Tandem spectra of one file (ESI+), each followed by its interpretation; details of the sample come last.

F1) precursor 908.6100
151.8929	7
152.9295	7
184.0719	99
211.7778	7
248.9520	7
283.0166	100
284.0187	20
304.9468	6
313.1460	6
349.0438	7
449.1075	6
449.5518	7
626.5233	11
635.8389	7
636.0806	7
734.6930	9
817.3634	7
[M+H]+ of PC 46:11, C54H86NO8P (rule-based lipid annotation). Elutes at 30.4 min.
Assigned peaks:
  349.0438: C16H14O7P+
  184.0719: C5H15NO4P+

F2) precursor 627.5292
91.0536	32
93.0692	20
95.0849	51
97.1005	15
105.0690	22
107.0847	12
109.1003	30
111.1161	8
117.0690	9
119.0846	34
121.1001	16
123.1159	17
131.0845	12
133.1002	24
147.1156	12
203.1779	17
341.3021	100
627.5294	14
Likely formula C41H72O5 ([M+H-H2O]+, ion C41H71O4+). Likely class: Glycerolipids. Elutes at 30.7 min.
Assigned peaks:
  627.5294: C41H71O4+ precursor
  341.3021: C21H41O3+
  203.1779: C15H23+
  147.1156: C11H15+
  133.1002: C10H13+
  131.0845: C10H11+
  123.1159: C9H15+
  121.1001: C9H13+
  119.0846: C9H11+
  117.0690: C9H9+
  111.1161: C8H15+
  109.1003: C8H13+
  107.0847: C8H11+
  105.0690: C8H9+
  97.1005: C7H13+
  95.0849: C7H11+
  93.0692: C7H9+
  91.0536: C7H7+

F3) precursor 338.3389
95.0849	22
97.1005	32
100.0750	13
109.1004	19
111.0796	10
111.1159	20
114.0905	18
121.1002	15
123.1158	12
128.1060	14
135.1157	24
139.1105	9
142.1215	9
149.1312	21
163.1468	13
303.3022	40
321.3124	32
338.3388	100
Likely formula C22H43NO ([M+H]+, ion C22H44NO+). Likely class: Fatty Acyls. Elutes at 30.9 min.
Assigned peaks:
  338.3388: C22H44NO+ precursor
  321.3124: C22H41O+ (NH3 lost)
  303.3022: C22H39+ (H2O + NH3 lost)
  163.1468: C12H19+
  149.1312: C11H17+
  142.1215: C8H16NO+
  139.1105: C9H15O+
  135.1157: C10H15+
  128.1060: C7H14NO+
  123.1158: C9H15+
  121.1002: C9H13+
  114.0905: C6H12NO+
  111.1159: C8H15+
  111.0796: C7H11O+
  109.1004: C8H13+
  100.0750: C5H10NO+
  97.1005: C7H13+
  95.0849: C7H11+

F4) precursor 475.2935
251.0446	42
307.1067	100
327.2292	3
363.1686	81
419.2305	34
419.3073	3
Likely formula C28H43O4P ([M+H]+, ion C28H44O4P+). Likely class: Organic phosphoric acids and derivatives. Elutes at 30.9 min.
Assigned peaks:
  419.2305: C24H36O4P+ (C4H8 lost)
  363.1686: C20H28O4P+
  307.1067: C16H20O4P+
  251.0446: C12H12O4P+
Ranked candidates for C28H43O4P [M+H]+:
  bis(2,4-ditert-butylphenyl) hydrogen phosphate, CC(C)(C)c1ccc(OP(=O)(O)Oc2ccc(C(C)(C)C)cc2C(C)(C)C)c(C(C)(C)C)c1 (36%)
  something else (64%)

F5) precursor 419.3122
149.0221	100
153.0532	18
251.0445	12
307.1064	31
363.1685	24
Likely formula C26H42O4 ([M+H]+, ion C26H43O4+). Elutes at 30.5 min.
Assigned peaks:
  153.0532: C8H9O3+
  149.0221: C8H5O3+
Ranked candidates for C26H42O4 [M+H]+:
  Diisononyl phthalate, CC(C)CCCCCCOC(=O)c1ccccc1C(=O)OCCCCCCC(C)C (30%)
  Octyl decyl phthalate, CCCCCCCCCCOC(=O)c1ccccc1C(=O)OCCCCCCCC (4%)
  something else (66%)

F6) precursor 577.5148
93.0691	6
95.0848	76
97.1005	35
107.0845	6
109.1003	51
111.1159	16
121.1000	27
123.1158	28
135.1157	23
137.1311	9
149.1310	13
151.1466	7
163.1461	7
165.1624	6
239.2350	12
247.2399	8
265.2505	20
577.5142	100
Composition C37H69O4+; not identified further. Likely class: Glycerolipids. Elutes at 31.0 min.
Assigned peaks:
  577.5142: C37H69O4+ precursor
  265.2505: C18H33O+
  247.2399: C18H31+
  239.2350: C16H31O+
  165.1624: C12H21+
  163.1461: C12H19+
  151.1466: C11H19+
  149.1310: C11H17+
  137.1311: C10H17+
  135.1157: C10H15+
  123.1158: C9H15+
  121.1000: C9H13+
  111.1159: C8H15+
  109.1003: C8H13+
  107.0845: C8H11+
  97.1005: C7H13+
  95.0848: C7H11+
  93.0691: C7H9+

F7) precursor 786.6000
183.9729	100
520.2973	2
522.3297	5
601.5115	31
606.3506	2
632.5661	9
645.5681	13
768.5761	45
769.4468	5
Not annotated. Elutes at 30.5 min.

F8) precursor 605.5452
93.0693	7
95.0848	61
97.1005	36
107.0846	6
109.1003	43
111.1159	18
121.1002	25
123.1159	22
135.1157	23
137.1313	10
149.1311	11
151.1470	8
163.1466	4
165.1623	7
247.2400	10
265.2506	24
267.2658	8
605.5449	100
Likely formula C39H74O5 ([M+H-H2O]+, ion C39H73O4+). Likely class: Glycerolipids. Elutes at 30.1 min.
Assigned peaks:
  605.5449: C39H73O4+ precursor
  267.2658: C18H35O+
  265.2506: C18H33O+
  247.2400: C18H31+
  165.1623: C12H21+
  163.1466: C12H19+
  151.1470: C11H19+
  149.1311: C11H17+
  137.1313: C10H17+
  135.1157: C10H15+
  123.1159: C9H15+
  121.1002: C9H13+
  111.1159: C8H15+
  109.1003: C8H13+
  107.0846: C8H11+
  97.1005: C7H13+
  95.0848: C7H11+
  93.0693: C7H9+

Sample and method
Organism or sample type: Homo sapiens
Acquired on: LTQ Orbitrap Velos
Preparation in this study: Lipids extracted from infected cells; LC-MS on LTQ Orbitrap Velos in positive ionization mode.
Time: 60 h post-infection
Dose: MOI 5
Strain: 2B4
Material: cells
Treatment: icSARS-CoV delta ORF6 mutant infection
Method: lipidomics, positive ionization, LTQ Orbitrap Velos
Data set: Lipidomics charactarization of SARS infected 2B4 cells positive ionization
Keywords: proteomics
